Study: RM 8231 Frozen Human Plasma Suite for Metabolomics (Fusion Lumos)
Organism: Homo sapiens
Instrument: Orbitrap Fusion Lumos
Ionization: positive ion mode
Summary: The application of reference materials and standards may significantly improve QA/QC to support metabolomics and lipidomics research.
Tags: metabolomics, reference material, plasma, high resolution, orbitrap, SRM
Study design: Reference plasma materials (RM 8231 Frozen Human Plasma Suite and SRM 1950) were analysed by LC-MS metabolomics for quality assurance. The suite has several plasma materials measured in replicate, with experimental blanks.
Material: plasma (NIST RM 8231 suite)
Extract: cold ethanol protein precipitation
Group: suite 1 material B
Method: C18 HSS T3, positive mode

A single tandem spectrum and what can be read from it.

Scan(title="F1", pepmass=366.3354, z="1+", rtSeconds=746, peaks=[(55.0538, 3), (57.0331, 2), (57.0694, 2), (67.0537, 4, "C5H7+"), (69.0693, 4, "C5H9+"), (71.0850, 1), (81.0692, 6, "C6H9+"), (82.0726, 1), (83.0849, 2), (85.0277, 100, "C4H5O2+"), (93.0691, 1), (95.0848, 5, "C7H11+"), (96.0882, 1), (97.1003, 2), (107.0848, 1), (109.1004, 2), (121.1004, 1), (135.1158, 1), (307.2619, 2), (308.2656, 12), (309.2773, 1)])
Call: Composition C23H44NO2+; not identified further.
